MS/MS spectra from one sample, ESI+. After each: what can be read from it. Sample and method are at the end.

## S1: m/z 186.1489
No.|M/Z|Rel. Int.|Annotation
1|91.054|248|C7H7+
2|93.070|239|C7H9+
3|95.086|778|C7H11+
4|109.101|856|C8H13+
5|119.086|538|C9H11+
6|134.096|152|C9H12N+
7|136.112|93|C9H14N+
8|137.096|999|C9H13O+
9|154.123|358|C9H16NO+
10|186.149|985|C10H20NO2+ precursor
ID: Composition C10H20NO2+; not identified further. (p = 1.00). It comes off at 5.7 min.

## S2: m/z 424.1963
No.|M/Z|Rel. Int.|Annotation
1|297.149|294|C19H21O3+
2|299.165|253|C19H23O3+
3|315.159|291|C19H23O4+
4|317.175|271|C19H25O4+
5|325.144|377|C20H21O4+
6|343.154|594|C20H23O5+
7|361.165|525|C20H25O6+
8|371.148|501|C21H23O6+
9|389.160|999|C21H25O7+
10|407.174|659|
ID: Likely formula C21H26O8 ([M+NH4]+, ion C21H30NO8+). (p = 0.93). It comes off at 5.5 min.

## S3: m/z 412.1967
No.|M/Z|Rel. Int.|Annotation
1|285.148|255|C18H21O3+
2|313.144|385|C19H21O4+
3|317.139|234|C18H21O5+
4|331.154|584|C19H23O5+
5|349.165|460|C19H25O6+
6|359.149|567|C20H23O6+
7|377.122|237|
8|377.160|999|C20H25O7+
9|395.174|683|
10|412.198|227|C20H30NO8+ precursor
ID: Likely formula C20H26O8 ([M+NH4]+, ion C20H30NO8+). (p = 0.96). It comes off at 5.5 min.

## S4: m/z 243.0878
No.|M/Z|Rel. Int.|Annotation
1|147.080|13|
2|155.107|16|
3|165.091|16|
4|172.087|172|C10H10N3+
5|174.103|11|
6|179.107|11|
7|198.066|23|C11H8N3O+
8|200.082|35|C11H10N3O+
9|216.077|157|C11H10N3O2+
10|243.088|999|C12H11N4O2+ precursor
ID: Level 3: C12H10N4O2 | [M+H]+ | lumichrome or isomer | Cc1cc2nc3nc(O)nc(O)c3nc2cc1C. Compound class: Organoheterocyclic compounds / Pteridines and derivatives. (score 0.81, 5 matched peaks). It comes off at 5.2 min.

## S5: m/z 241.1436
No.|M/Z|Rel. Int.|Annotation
1|107.086|999|C8H11+
2|119.086|388|C9H11+
3|123.080|400|C8H11O+
4|125.096|844|C8H13O+
5|159.117|447|C12H15+
6|163.112|816|C11H15O+
7|181.122|465|C11H17O2+
8|205.122|753|C13H17O2+
9|223.133|753|C13H19O3+
10|241.144|462|C13H21O4+ precursor
ID: Likely formula C13H20O4 ([M+H]+, ion C13H21O4+). (p = 0.86). It comes off at 5.6 min.

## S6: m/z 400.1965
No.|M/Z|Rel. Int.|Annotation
1|115.075|291|C6H11O2+
2|259.133|279|C16H19O3+
3|273.149|314|C17H21O3+
4|301.144|427|C18H21O4+
5|305.138|298|C17H21O5+
6|319.154|671|C18H23O5+
7|337.165|462|C18H25O6+
8|347.149|628|C19H23O6+
9|365.159|999|C19H25O7+
10|383.172|486|
ID: Likely formula C19H26O8 ([M+NH4]+, ion C19H30NO8+). (p = 0.96). It comes off at 5.7 min.

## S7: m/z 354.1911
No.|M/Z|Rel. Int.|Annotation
1|255.138|197|C17H19O2+
2|273.149|259|C17H21O3+
3|291.123|215|C16H19O5+
4|291.159|211|C17H23O4+
5|301.144|372|C18H21O4+
6|319.118|369|
7|319.154|614|C18H23O5+
8|337.128|416|
9|337.165|999|C18H25O6+
10|354.193|188|C18H28NO6+ precursor
ID: Likely formula C18H24O6 ([M+NH4]+, ion C18H28NO6+). (p = 0.99). It comes off at 5.2 min.

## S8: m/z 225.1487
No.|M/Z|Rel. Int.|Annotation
1|85.029|490|C4H5O2+
2|99.044|999|C5H7O2+
3|107.086|381|C8H11+
4|109.065|323|C7H9O+
5|123.081|377|C8H11O+
6|123.117|449|C9H15+
7|167.107|375|C10H15O2+
8|183.138|341|C11H19O2+
9|207.138|556|C13H19O2+
10|225.148|345|C13H21O3+ precursor
ID: Composition C13H21O3+; not identified further. (p = 1.00). It comes off at 5.1 min.

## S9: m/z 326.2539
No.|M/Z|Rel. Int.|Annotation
1|115.075|85|C6H11O2+
2|117.091|999|C6H13O2+
3|175.133|307|C9H19O3+
4|193.144|77|C9H21O4+
5|245.117|112|
6|263.128|134|
7|273.112|81|
8|291.123|206|
9|309.134|259|
10|309.227|504|C15H33O6+
ID: Likely formula C15H32O6 ([M+NH4]+, ion C15H36NO6+). Likely class: Organooxygen compounds. (p = 0.99). It comes off at 5.4 min.

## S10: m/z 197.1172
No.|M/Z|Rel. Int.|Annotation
1|83.086|52|C6H11+
2|85.101|71|C6H13+
3|107.086|171|C8H11+
4|109.101|287|C8H13+
5|111.081|56|C7H11O+
6|125.096|158|C8H13O+
7|139.075|62|C8H11O2+
8|155.107|999|C9H15O2+
9|179.107|76|C11H15O2+
10|197.117|424|C11H17O3+ precursor
ID: Composition C11H17O3+; not identified further. (p = 1.00). It comes off at 5.3 min.

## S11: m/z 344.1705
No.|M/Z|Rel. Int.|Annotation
1|125.096|121|C8H13O+
2|129.018|138|C5H5O4+
3|165.091|197|C10H13O2+
4|189.091|111|C12H13O2+
5|207.102|548|C12H15O3+
6|225.112|999|C12H17O4+
7|231.102|98|C14H15O3+
8|249.112|117|C14H17O4+
9|267.123|139|C14H19O5+
10|309.134|78|C16H21O6+
ID: Likely formula C16H22O7 ([M+NH4]+, ion C16H26NO7+). (p = 1.00). It comes off at 5.7 min.

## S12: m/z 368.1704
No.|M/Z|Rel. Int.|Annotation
1|259.133|487|C16H19O3+
2|287.128|435|C17H19O4+
3|287.164|438|
4|305.138|600|C17H21O5+
5|315.122|373|C18H19O5+
6|315.159|470|
7|333.133|765|C18H21O6+
8|333.170|779|
9|351.144|999|C18H23O7+
10|351.181|421|
ID: Likely formula C18H22O7 ([M+NH4]+, ion C18H26NO7+). (p = 0.96). It comes off at 5.7 min.

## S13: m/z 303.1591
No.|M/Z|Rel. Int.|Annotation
1|151.039|322|C8H7O3+
2|175.076|76|C11H11O2+
3|187.076|108|C12H11O2+
4|205.086|80|C12H13O3+
5|217.086|88|C13H13O3+
6|219.102|69|C13H15O3+
7|243.137|87|C16H19O2+
8|247.097|905|C14H15O4+
9|285.149|476|C18H21O3+
10|303.159|999|C18H23O4+ precursor
ID: Composition C18H23O4+; not identified further. (p = 1.00). It comes off at 5.5 min.

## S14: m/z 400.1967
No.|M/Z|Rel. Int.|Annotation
1|301.144|465|C18H21O4+
2|305.138|272|C17H21O5+
3|319.154|598|C18H23O5+
4|329.138|289|C19H21O5+
5|337.128|378|C17H21O7+
6|337.165|321|C18H25O6+
7|347.149|653|C19H23O6+
8|365.122|382|
9|365.159|999|C19H25O7+
10|383.170|442|C19H27O8+
ID: Likely formula C19H26O8 ([M+NH4]+, ion C19H30NO8+). (p = 0.94). It comes off at 5.3 min.

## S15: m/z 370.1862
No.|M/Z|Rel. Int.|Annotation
1|243.138|230|C16H19O2+
2|271.133|310|C17H19O3+
3|289.107|222|C16H17O5+
4|289.143|503|C17H21O4+
5|307.154|356|C17H23O5+
6|317.138|567|C18H21O5+
7|335.112|367|
8|335.149|999|C18H23O6+
9|353.122|255|
10|353.160|684|C18H25O7+
ID: Likely formula C18H24O7 ([M+NH4]+, ion C18H28NO7+). (p = 0.99). It comes off at 5.3 min.

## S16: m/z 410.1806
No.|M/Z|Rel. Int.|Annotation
1|104.107|295|
2|301.143|304|C18H21O4+
3|329.139|482|C19H21O5+
4|347.149|427|C19H23O6+
5|357.133|474|C20H21O6+
6|357.171|283|
7|375.144|999|C20H23O7+
8|375.182|377|
9|393.152|822|
10|410.180|293|C20H28NO8+ precursor
ID: Composition C20H28NO8+; not identified further. (p = 0.99). It comes off at 5.5 min.

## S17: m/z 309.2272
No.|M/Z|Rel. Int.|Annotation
1|97.029|70|C5H5O2+
2|99.081|50|C6H11O+
3|115.076|54|C6H11O2+
4|117.091|999|C6H13O2+
5|175.133|195|C9H19O3+
6|245.117|50|
7|277.144|135|
8|291.124|71|
9|291.160|42|
10|309.227|72|C15H33O6+ precursor
ID: Likely formula C15H32O6 ([M+H]+, ion C15H33O6+). (p = 0.96). It comes off at 5.4 min.

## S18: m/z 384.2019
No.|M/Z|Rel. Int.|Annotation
1|101.060|999|C5H9O2+
2|303.123|293|C17H19O5+
3|303.159|458|C18H23O4+
4|321.133|349|C17H21O6+
5|321.170|289|C18H25O5+
6|331.154|468|C19H23O5+
7|349.128|475|
8|349.165|742|C19H25O6+
9|367.138|368|
10|367.176|483|C19H27O7+
ID: Likely formula C19H26O7 ([M+NH4]+, ion C19H30NO7+). (p = 0.98). It comes off at 5.8 min.

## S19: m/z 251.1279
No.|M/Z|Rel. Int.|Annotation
1|145.101|110|C11H13+
2|149.060|106|C9H9O2+
3|153.055|65|C8H9O3+
4|173.096|110|C12H13O+
5|177.055|135|C10H9O3+
6|191.107|99|C12H15O2+
7|195.065|420|C10H11O4+
8|205.123|71|C13H17O2+
9|233.117|257|C14H17O3+
10|251.128|999|C14H19O4+ precursor
ID: Likely formula C14H18O4 ([M+H]+, ion C14H19O4+). (p = 0.93). It comes off at 5.5 min.

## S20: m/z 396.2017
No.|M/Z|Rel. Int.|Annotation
1|297.148|319|C19H21O3+
2|315.123|341|C18H19O5+
3|315.159|599|C19H23O4+
4|333.133|415|C18H21O6+
5|333.170|303|C19H25O5+
6|343.154|657|C20H23O5+
7|361.127|719|
8|361.165|999|C20H25O6+
9|379.138|660|
10|379.176|651|C20H27O7+
ID: Likely formula C20H26O7 ([M+NH4]+, ion C20H30NO7+). (p = 0.99). It comes off at 5.5 min.

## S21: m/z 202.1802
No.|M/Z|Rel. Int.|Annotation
1|81.070|167|C6H9+
2|83.086|420|C6H11+
3|93.070|222|C7H9+
4|97.065|184|C6H9O+
5|107.086|219|C8H11+
6|111.080|171|C7H11O+
7|121.101|180|C9H13+
8|149.133|999|C11H17+
9|167.143|497|C11H19O+
10|184.170|203|C11H22NO+
ID: Composition C11H24NO2+; not identified further. (p = 1.00). It comes off at 5.8 min.

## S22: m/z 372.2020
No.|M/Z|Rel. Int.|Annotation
1|207.102|476|C12H15O3+
2|225.112|735|C12H17O4+
3|291.123|589|C16H19O5+
4|291.159|579|C17H23O4+
5|309.133|589|C16H21O6+
6|309.170|436|C17H25O5+
7|319.154|781|C18H23O5+
8|337.128|980|
9|337.165|999|C18H25O6+
10|355.138|549|
ID: Composition C18H30NO7+; not identified further. (p = 0.97). It comes off at 5.8 min.

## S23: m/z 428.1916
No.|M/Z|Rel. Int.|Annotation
1|184.073|358|C9H12O4+•
2|287.128|271|C17H19O4+
3|301.143|318|C18H21O4+
4|329.138|450|C19H21O5+
5|333.133|266|C18H21O6+
6|347.149|600|C19H23O6+
7|365.159|415|C19H25O7+
8|375.144|591|C20H23O7+
9|393.155|999|C20H25O8+
10|411.167|405|
ID: Ion C20H30NO9+; neutral C20H26O9, RDBE 8; structure open. It comes off at 5.2 min.

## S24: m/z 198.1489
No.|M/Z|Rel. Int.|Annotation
1|81.070|176|C6H9+
2|93.070|293|C7H9+
3|97.065|223|C6H9O+
4|107.086|317|C8H11+
5|135.117|940|C10H15+
6|152.143|815|C10H18N+
7|153.127|376|C10H17O+
8|170.154|163|C10H20NO+
9|180.138|220|C11H18NO+
10|198.149|999|C11H20NO2+ precursor
ID: Composition C11H20NO2+; not identified further. (p = 1.00). It comes off at 5.7 min.

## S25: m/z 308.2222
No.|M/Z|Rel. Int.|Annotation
1|93.070|39|C7H9+
2|131.086|44|C10H11+
3|138.091|88|C8H12NO+
4|145.101|40|C11H13+
5|150.091|41|C9H12NO+
6|261.185|85|C17H25O2+
7|262.217|256|C17H28NO+
8|272.201|212|C18H26NO+
9|290.211|399|C18H28NO2+
10|308.222|999|C18H30NO3+ precursor
ID: Likely formula C18H29NO3 ([M+H]+, ion C18H30NO3+). (p = 0.72). It comes off at 5.1 min.

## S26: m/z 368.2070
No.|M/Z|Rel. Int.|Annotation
1|259.133|671|C16H19O3+
2|271.169|448|C18H23O2+
3|287.128|437|C17H19O4+
4|287.164|582|C18H23O3+
5|305.139|505|C17H21O5+
6|315.159|673|C19H23O4+
7|333.133|749|
8|333.170|999|C19H25O5+
9|351.144|937|
10|351.181|489|C19H27O6+
ID: Likely formula C19H26O6 ([M+NH4]+, ion C19H30NO6+). (p = 0.99). It comes off at 5.7 min.

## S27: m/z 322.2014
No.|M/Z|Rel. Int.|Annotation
1|131.086|65|C10H11+
2|138.091|92|C8H12NO+
3|276.196|252|C17H26NO2+
4|286.180|242|C18H24NO2+
5|287.128|86|
6|304.119|66|
7|304.156|105|
8|304.191|395|C18H26NO3+
9|305.139|141|
10|322.201|999|C18H28NO4+ precursor
ID: Composition C18H28NO4+; not identified further. (p = 0.98). It comes off at 5.2 min.
Chance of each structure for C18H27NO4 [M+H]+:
CC12CCC3C(CCC(=O)C3(C)CCC(=O)O)C1CCC(=O)N2: 0.24
none of these: 0.76

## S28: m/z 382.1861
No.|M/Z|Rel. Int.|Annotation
1|255.138|214|C17H19O2+
2|283.133|251|C18H19O3+
3|301.143|518|C18H21O4+
4|319.154|410|C18H23O5+
5|329.138|495|C19H21O5+
6|347.112|253|
7|347.149|999|C19H23O6+
8|365.122|245|
9|365.160|881|C19H25O7+
10|382.189|236|C19H28NO7+ precursor
ID: Likely formula C19H24O7 ([M+NH4]+, ion C19H28NO7+). (p = 0.98). It comes off at 5.3 min.

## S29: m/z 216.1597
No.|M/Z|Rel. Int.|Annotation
1|93.070|55|C7H9+
2|97.065|55|C6H9O+
3|107.086|71|C8H11+
4|135.117|290|C10H15+
5|152.144|253|C10H18N+
6|153.128|155|C10H17O+
7|163.112|50|C11H15O+
8|170.154|89|C10H20NO+
9|180.138|154|C11H18NO+
10|198.149|999|C11H20NO2+
ID: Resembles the [M+H]+ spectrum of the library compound (CCCC(C)CC(CN)CC(=O)O, m/z 188.1645); the precursor differs by +CO. That gives C11H21NO3 ([M+H]+). The formula is firmer than the structure. It comes off at 5.7 min.

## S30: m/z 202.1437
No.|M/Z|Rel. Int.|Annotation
1|83.086|98|C6H11+
2|97.101|327|C7H13+
3|107.086|304|C8H11+
4|124.112|91|C8H14N+
5|125.096|474|C8H13O+
6|135.081|257|C9H11O+
7|142.123|139|C8H16NO+
8|152.107|139|C9H14NO+
9|153.091|215|C9H13O2+
10|170.118|999|C9H16NO2+
ID: Likely formula C10H19NO3 ([M+H]+, ion C10H20NO3+). Likely class: Fatty Acyls. (p = 0.99). It comes off at 5.4 min.
Chance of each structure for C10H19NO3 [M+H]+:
methyl 9-amino-9-oxononanoate, COC(=O)CCCCCCCC(N)=O: 0.42
10-amino-10-oxodecanoic acid, NC(=O)CCCCCCCCC(=O)O: 0.03
8-amino-3,6-dimethyl-8-oxooctanoic acid, CC(CCC(C)CC(=O)O)CC(N)=O: 0.03
none of these: 0.52

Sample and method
Source given for the study: Ocean Environmental Samples
Mass spectrometer: Q Exactive
Method: Q Exactive
Study: 220420 EcoHABMBARI0421 EnvMetabOrbi
Keywords: Ocean
